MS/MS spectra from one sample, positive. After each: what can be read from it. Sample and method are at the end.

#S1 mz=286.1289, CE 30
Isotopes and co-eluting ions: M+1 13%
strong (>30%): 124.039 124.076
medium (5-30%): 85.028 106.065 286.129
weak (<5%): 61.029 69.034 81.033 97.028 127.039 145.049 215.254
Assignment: Likely formula C13H19NO6 ([M+H]+, ion C13H20NO6+). Estimated probability 0.96. Retention 4.5 min.
Structure candidates for C13H19NO6 [M+H]+, most likely first: 0.19 OCC1OC(OCCc2ccccn2)C(O)C(O)C1O (in silico); 0.81 none of these
Annotated peaks: 286.129 C13H20NO6+ precursor; 124.076 C7H10NO+; 124.039 C6H6NO2+; 106.065 C7H8N+; 85.028 C4H5O2+

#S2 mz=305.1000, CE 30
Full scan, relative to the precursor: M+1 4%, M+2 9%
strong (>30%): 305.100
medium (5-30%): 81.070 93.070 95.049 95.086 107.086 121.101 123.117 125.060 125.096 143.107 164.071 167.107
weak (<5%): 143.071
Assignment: Likely formula C11H22O7 ([M+K]+, ion C11H22KO7+). This ion alone may not settle the call. Estimated probability 0.92. Retention 4.5 min.
Annotated peaks: 305.100 C11H22KO7+ precursor; 167.107 C10H15O2+; 143.107 C8H15O2+; 143.071 C7H11O3+; 125.096 C8H13O+; 125.060 C7H9O2+; 123.117 C9H15+; 121.101 C9H13+; 107.086 C8H11+; 95.086 C7H11+; 95.049 C6H7O+; 93.070 C7H9+; 81.070 C6H9+

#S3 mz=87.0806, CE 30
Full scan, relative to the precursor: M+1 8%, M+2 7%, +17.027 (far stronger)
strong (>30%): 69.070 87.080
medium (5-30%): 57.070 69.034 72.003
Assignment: Likely formula C5H10O ([M+H]+, ion C5H11O+). Estimated probability 0.97. Retention 4.6 min.
Structure candidates for C5H10O [M+H]+, most likely first: 0.13 Cyclopentanol, OC1CCCC1; 0.05 2-Methyltetrahydrofuran, CC1CCCO1; 0.04 Isoprenol, C=C(C)CCO; 0.03 Tetrahydropyran, C1CCOCC1; 0.75 none of these
Annotated peaks: 87.080 C5H11O+ precursor; 69.070 C5H9+; 57.070 C4H9+

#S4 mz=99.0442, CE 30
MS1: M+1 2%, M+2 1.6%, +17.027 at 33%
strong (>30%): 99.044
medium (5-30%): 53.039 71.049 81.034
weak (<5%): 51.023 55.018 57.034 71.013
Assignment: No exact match. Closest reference: a known compound, Cc1cc(O)c(C)o1 ([M+H]+ 113.0597), shifted by -14.0157 (-CH2). 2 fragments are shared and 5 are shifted. That gives C5H6O2 ([M+H]+). Likely change: one CH2 fewer (demethylated form or lower homolog). The scaffold is a hypothesis. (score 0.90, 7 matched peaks). Retention 4.7 min.
Annotated peaks: 99.044 C5H7O2+ precursor; 81.034 C5H5O+; 71.049 C4H7O+; 71.013 C3H3O2+; 57.034 C3H5O+; 55.018 C3H3O+; 53.039 C4H5+; 51.023 C4H3+

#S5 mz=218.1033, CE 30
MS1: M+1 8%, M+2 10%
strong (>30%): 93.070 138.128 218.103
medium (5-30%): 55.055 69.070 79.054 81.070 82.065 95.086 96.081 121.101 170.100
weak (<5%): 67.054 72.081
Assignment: Likely formula C10H19NS2 ([M+H]+, ion C10H20NS2+). Estimated probability 0.86. Retention 4.7 min.
Annotated peaks: 218.103 C10H20NS2+ precursor; 170.100 C9H16NS+; 138.128 C9H16N+; 121.101 C9H13+; 96.081 C6H10N+; 95.086 C7H11+; 93.070 C7H9+; 82.065 C5H8N+; 81.070 C6H9+; 79.054 C6H7+; 72.081 C4H10N+; 69.070 C5H9+; 67.054 C5H7+; 55.055 C4H7+

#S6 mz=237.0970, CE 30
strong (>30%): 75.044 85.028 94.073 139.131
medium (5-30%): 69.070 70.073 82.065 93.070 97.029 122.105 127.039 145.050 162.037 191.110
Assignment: Composition C9H17O7+; not identified further. This ion alone may not settle the call. Estimated probability 0.97. Retention 4.7 min.
Annotated peaks: 145.050 C6H9O4+; 127.039 C6H7O3+; 97.029 C5H5O2+; 93.070 C7H9+; 85.028 C4H5O2+; 75.044 C3H7O2+; 69.070 C5H9+

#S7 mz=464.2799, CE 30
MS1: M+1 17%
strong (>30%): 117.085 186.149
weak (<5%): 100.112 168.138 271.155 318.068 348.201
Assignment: Unassigned. Retention 4.7 min.

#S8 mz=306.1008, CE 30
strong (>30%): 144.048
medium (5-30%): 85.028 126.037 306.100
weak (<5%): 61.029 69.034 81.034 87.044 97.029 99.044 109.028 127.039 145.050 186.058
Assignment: Likely formula C12H19NO6S ([M+H]+, ion C12H20NO6S+). Estimated probability 0.97. Retention 4.8 min.
Structure candidates for C12H19NO6S [M+H]+, most likely first: 0.21 Cc1ncsc1CCOC1OC(CO)C(O)C(O)C1O (in silico); 0.03 Cc1csc(CCOC2OC(CO)C(O)C(O)C2O)n1; 0.76 none of these
Annotated peaks: 306.100 C12H20NO6S+ precursor; 186.058 C8H12NO2S+; 144.048 C6H10NOS+; 126.037 C6H8NS+; 85.028 C4H5O2+

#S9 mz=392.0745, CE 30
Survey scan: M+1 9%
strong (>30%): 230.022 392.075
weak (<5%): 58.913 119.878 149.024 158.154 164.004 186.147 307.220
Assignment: Likely formula C16H19NO8 ([M+K]+, ion C16H19KNO8+). This ion alone may not settle the call. Estimated probability 0.92. Retention 4.8 min.
Annotated peaks: 392.075 C16H19KNO8+ precursor; 230.022 C10H9KNO3+

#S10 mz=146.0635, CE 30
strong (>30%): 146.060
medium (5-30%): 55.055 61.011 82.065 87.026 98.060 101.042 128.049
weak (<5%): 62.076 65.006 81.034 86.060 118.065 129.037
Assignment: Not annotated. Retention 4.8 min.

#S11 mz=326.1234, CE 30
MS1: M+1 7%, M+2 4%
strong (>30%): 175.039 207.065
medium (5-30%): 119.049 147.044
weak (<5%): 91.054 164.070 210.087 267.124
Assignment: Composition C15H20NO7+; not identified further. Estimated probability 1.00. Retention 4.9 min.
Annotated peaks: 207.065 C11H11O4+; 175.039 C10H7O3+; 147.044 C9H7O2+; 119.049 C8H7O+

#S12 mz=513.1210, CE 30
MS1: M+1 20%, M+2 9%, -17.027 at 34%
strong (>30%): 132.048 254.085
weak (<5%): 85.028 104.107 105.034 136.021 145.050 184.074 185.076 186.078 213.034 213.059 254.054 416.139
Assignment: Likely formula C18H25NO11S2 ([M+NH4]+, ion C18H29N2O11S2+). Estimated probability 0.94. Retention 5.3 min.
Structure candidates for C18H25NO11S2 [M+NH4]+, most likely first: 0.09 O=C(OCCCCC(=NOS(=O)(=O)O)SC1OC(CO)C(O)C(O)C1O)c1ccccc1; 0.04 2-Benzoyloxy-1-ethylethyl glucosinolate, CCC(COC(=O)c1ccccc1)C(=NOS(=O)(=O)O)SC1OC(CO)C(O)C(O)C1O; 0.87 none of these
Annotated peaks: 254.085 C12H16NO3S+; 132.048 C5H10NOS+; 105.034 C7H5O+; 104.107 C5H14NO+

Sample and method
Organism: Arabidopsis thaliana
Mass spectrometer: Thermo Q Exactive HF hybrid Orbitrap
Material: plant tissue
Method: HILIC amide, positive mode
Data set: Arabidopsis Nit1 knockout metabolomics
Repository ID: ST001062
